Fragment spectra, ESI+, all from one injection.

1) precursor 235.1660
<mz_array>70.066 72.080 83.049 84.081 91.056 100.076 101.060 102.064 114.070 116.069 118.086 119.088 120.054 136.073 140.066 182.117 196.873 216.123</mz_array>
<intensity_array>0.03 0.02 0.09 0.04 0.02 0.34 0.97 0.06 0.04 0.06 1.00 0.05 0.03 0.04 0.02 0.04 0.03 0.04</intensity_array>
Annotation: Composition C10H23N2O4+; not identified further. tR 0.3 min.
Assigned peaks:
  83.049 = C5H7O+ (loss of C5H16N2O3)
  100.076 = C5H10NO+ (loss of C5H13NO3)
  101.060 = C5H9O2+ (loss of C5H14N2O2)
  118.086 = C5H12NO2+ (loss of C5H11NO2)
  182.117 = C10H16NO2+ (loss of 2 H2O + NH3)

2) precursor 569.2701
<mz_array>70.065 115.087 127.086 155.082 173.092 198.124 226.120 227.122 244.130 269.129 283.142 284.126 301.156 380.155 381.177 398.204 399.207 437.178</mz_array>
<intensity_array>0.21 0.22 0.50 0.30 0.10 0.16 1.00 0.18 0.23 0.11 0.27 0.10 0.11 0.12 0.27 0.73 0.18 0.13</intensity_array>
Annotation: Ion C23H37N8O9+, likely [M+H]+ of C23H36N8O9; structure open. Likely class: Polypeptides. tR 0.9 min.
Assigned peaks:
  70.065 = C4H8N+
  115.087 = C5H11N2O+
  127.086 = C6H11N2O+
  155.082 = C7H11N2O2+
  173.092 = C7H13N2O3+
  198.124 = C9H16N3O2+
  226.120 = C10H16N3O3+
  269.129 = C16H17N2O2+
  284.126 = C13H14N7O+
  301.156 = C17H21N2O3+
  381.177 = C17H25N4O6+ (loss of C6H12N4O3)
  398.204 = C17H28N5O6+ (loss of C6H9N3O3)
  437.178 = C18H25N6O7+ (loss of C5H12N2O2)

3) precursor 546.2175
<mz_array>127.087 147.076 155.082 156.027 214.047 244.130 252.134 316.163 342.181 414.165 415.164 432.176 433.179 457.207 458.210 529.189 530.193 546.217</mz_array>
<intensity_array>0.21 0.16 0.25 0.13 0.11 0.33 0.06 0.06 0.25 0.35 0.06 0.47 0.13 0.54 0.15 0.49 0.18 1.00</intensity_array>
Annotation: Ion C23H33N5NaO9+, likely [M+Na]+ of C23H33N5O9; structure open. Likely class: Polypeptides. tR 1.4 min.
Chance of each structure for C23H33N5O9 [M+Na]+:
  9% CC(C)CC(N)C(=O)NC(Cc1ccc(O)cc1)C(=O)NC(CC(=O)O)C(=O)NC(CC(N)=O)C(=O)O (in silico)
  7% CCC(C)C(N)C(=O)NC(Cc1ccc(O)cc1)C(=O)NC(CC(=O)O)C(=O)NC(CC(N)=O)C(=O)O (in silico)
  84% not listed
Assigned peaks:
  127.087 = C6H11N2O+
  147.076 = C5H11N2O3+
  156.027 = C4H7NNaO4+
  342.181 = C19H24N3O3+
  529.189 = C23H30N4NaO9+ (loss of NH3)
  546.217 = C23H33N5NaO9+ (precursor)

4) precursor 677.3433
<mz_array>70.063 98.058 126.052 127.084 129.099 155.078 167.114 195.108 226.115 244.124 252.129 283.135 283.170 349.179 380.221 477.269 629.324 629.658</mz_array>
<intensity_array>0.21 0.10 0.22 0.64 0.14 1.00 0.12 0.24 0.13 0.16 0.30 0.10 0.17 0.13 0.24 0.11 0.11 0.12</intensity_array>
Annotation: Unknown. tR 2.7 min.

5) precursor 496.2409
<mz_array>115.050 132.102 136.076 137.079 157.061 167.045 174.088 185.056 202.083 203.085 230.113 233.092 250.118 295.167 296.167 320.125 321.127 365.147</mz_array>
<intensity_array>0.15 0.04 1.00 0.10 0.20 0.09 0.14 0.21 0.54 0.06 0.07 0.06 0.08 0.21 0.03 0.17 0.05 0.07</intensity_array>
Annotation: Ion C22H34N5O8+, likely [M+H]+ of C22H33N5O8; structure open. Likely class: Polypeptides. tR 2.9 min.
Chance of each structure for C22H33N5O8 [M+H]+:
  7% CCC(C)C(NC(=O)C(Cc1ccc(O)cc1)NC(=O)C(CC(N)=O)NC(=O)C(N)CO)C(=O)O (in silico)
  6% CC(C)CC(NC(=O)C(Cc1ccc(O)cc1)NC(=O)C(CC(N)=O)NC(=O)C(N)CO)C(=O)O (in silico)
  87% not listed
Assigned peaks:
  115.050 = C4H7N2O2+
  136.076 = C8H10NO+
  157.061 = C6H9N2O3+
  167.045 = C7H7N2O3+
  174.088 = C6H12N3O3+
  185.056 = C7H9N2O4+
  202.083 = C7H12N3O4+
  230.113 = C9H16N3O4+
  233.092 = C12H13N2O3+
  250.118 = C12H16N3O3+
  295.167 = C15H23N2O4+
  320.125 = C15H18N3O5+ (loss of C7H16N2O3)
  365.147 = C16H21N4O6+ (loss of C6H13NO2)

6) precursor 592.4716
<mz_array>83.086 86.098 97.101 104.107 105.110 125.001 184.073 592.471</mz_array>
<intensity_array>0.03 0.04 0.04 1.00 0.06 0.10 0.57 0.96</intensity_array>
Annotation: [M+H]+ of LPC O-24:1, C32H66NO6P. tR 7.4 min.
Assigned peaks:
  104.107 = C5H14NO+
  184.073 = C5H15NO4P+
  592.471 = C32H67NO6P+ (precursor)

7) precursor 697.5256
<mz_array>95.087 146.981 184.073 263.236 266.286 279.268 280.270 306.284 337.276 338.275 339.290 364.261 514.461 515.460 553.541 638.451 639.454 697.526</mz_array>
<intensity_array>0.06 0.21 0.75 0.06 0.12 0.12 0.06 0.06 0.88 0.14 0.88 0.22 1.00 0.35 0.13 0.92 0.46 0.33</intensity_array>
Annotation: Composition C37H75N2NaO6P+; not identified further. tR 7.6 min.
Assigned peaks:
  263.236 = C18H31O+
  266.286 = C18H36N+
  279.268 = C19H35O+
  553.541 = C36H70N2Na+ (loss of CH5O6P)
  638.451 = C34H66NNaO6P+ (loss of C3H9N)
  697.526 = C37H75N2NaO6P+ (precursor)

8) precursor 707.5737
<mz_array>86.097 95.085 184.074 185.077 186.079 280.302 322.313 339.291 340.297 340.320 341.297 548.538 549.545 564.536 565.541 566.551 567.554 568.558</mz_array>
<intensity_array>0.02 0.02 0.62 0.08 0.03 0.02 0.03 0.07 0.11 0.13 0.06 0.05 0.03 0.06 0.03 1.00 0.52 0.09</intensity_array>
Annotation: Composition C38H80N2O7P+; not identified further. Likely class: Organic phosphoric acids and derivatives. tR 8.1 min.
Assigned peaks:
  184.074 = C5H15NO4P+
  339.291 = C21H39O3+
  340.320 = C21H42NO2+
  548.538 = C36H70NO2+ (loss of C2H10NO5P)
  564.536 = C36H70NO3+ (loss of C2H10NO4P)
  566.551 = C36H72NO3+ (loss of C2H8NO4P)

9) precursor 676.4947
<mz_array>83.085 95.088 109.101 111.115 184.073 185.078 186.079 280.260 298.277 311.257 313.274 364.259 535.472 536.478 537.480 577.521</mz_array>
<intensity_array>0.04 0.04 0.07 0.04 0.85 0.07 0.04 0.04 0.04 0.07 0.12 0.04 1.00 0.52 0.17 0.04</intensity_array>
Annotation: Composition C36H71NO8P+; not identified further. Likely class: Glycerophospholipids. tR 8.3 min.
Assigned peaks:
  83.085 = C6H11+
  109.101 = C8H13+
  184.073 = C5H15NO4P+
  311.257 = C19H35O3+
  313.274 = C19H37O3+
  535.472 = C34H63O4+ (loss of C2H8NO4P)

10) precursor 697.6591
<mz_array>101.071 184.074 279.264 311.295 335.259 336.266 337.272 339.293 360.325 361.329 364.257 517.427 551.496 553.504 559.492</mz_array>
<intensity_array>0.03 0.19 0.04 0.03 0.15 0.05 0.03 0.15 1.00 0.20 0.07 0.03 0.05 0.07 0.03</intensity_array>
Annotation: Composition C44H86N2NaO2+; not identified further. Another ion of the same compound would help confirm this. tR 9.2 min.

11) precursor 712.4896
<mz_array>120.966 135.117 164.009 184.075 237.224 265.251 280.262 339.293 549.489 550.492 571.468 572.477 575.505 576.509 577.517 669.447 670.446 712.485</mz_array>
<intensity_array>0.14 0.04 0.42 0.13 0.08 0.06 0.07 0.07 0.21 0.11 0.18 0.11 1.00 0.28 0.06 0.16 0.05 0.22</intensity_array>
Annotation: Composition C37H72NNaO8P+; not identified further. Likely class: Glycerophospholipids. tR 9.2 min.
Assigned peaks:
  135.117 = C10H15+
  164.009 = C2H8NNaO4P+
  184.075 = C12H10NO+
  265.251 = C16H34NaO+
  280.262 = C16H35NNaO+
  549.489 = C35H65O4+ (loss of C2H7NNaO4P)
  571.468 = C35H64NaO4+ (loss of C2H8NO4P)
  572.477 = C31H68NNaO4P+ (loss of C6H4O4)
  577.517 = C35H70NaO4+ (loss of C2H2NO4P)
  669.447 = C35H67NaO8P+ (loss of C2H5N)
  712.485 = C37H72NNaO8P+ (precursor)

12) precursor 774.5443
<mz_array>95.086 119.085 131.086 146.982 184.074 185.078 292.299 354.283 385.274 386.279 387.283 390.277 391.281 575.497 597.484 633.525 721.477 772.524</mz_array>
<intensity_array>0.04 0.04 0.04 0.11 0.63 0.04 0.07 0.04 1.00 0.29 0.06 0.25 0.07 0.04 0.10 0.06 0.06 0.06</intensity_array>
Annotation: Composition C45H77NO7P+; not identified further. Likely class: Glycerophospholipids. tR 9.3 min.
Assigned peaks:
  184.074 = C5H15NO4P+
  292.299 = C20H38N+
  385.274 = C25H37O3+
  390.277 = C20H41NO4P+
  597.484 = C32H70O7P+ (loss of C13H7N)
  633.525 = C43H69O3+ (loss of C2H8NO4P)

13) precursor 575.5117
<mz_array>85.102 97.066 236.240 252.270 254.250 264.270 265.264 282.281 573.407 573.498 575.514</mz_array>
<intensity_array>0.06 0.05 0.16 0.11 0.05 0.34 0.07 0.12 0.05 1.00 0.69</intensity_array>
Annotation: Unassigned. tR 9.4 min.

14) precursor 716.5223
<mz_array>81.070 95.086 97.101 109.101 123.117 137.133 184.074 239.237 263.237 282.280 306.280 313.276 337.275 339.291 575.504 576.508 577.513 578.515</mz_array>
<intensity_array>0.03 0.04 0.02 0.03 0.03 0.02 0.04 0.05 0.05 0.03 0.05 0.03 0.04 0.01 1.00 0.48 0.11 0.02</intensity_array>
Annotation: Fragments are those of a phosphatidylethanolamine. Mass fits PE 34:2, C39H74NO8P, as [M+H]+. Only the total of carbons and double bonds is known. tR 9.6 min.
Assigned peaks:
  95.086 = C7H11+
  239.237 = C16H31O+
  263.237 = C18H31O+
  306.280 = C20H36NO+
  337.275 = C21H37O3+
  575.504 = C37H67O4+ (loss of C2H8NO4P)

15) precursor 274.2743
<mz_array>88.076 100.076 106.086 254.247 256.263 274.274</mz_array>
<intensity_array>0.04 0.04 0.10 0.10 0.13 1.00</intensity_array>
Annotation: Ion C16H36NO2+, likely [M+H]+ of C16H35NO2; structure open. tR 10.4 min.
Chance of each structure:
  38% Lauryldiethanolamine, CCCCCCCCCCCCN(CCO)CCO as [M+H]+
  6% Palmitic acid, CCCCCCCCCCCCCCCC(=O)O as [M+NH4]+
  56% not listed
Assigned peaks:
  88.076 = C4H10NO+ (loss of C12H26O)
  100.076 = C5H10NO+ (loss of C11H26O)
  106.086 = C4H12NO2+ (loss of C12H24)
  256.263 = C16H34NO+ (loss of H2O)
  274.274 = C16H36NO2+ (precursor)

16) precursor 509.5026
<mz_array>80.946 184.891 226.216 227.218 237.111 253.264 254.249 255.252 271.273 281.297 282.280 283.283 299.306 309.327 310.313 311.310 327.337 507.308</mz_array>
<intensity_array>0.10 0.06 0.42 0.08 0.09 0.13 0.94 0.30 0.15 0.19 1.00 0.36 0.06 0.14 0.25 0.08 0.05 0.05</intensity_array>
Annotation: Ion C32H65N2O2+, likely [M+H]+ of C32H64N2O2; structure open. Likely class: Fatty Acyls. tR 10.6 min.
Chance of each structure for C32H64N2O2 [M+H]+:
  50% N-[2-(tetradecanoylamino)ethyl]hexadecanamide, CCCCCCCCCCCCCCCC(=O)NCCNC(=O)CCCCCCCCCCCCC
  50% not listed
Assigned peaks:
  226.216 = C14H28NO+
  253.264 = C16H33N2+
  254.249 = C16H32NO+
  281.297 = C18H37N2+
  282.280 = C18H36NO+
  299.306 = C18H39N2O+
  309.327 = C20H41N2+
  327.337 = C20H43N2O+ (loss of C12H22O)

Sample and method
Source: Homo sapiens
Mass spectrometer: maXis
This injection: material: saliva; extract: methanol; time: time point 6
Project: SEED - Saliva Metabolomics
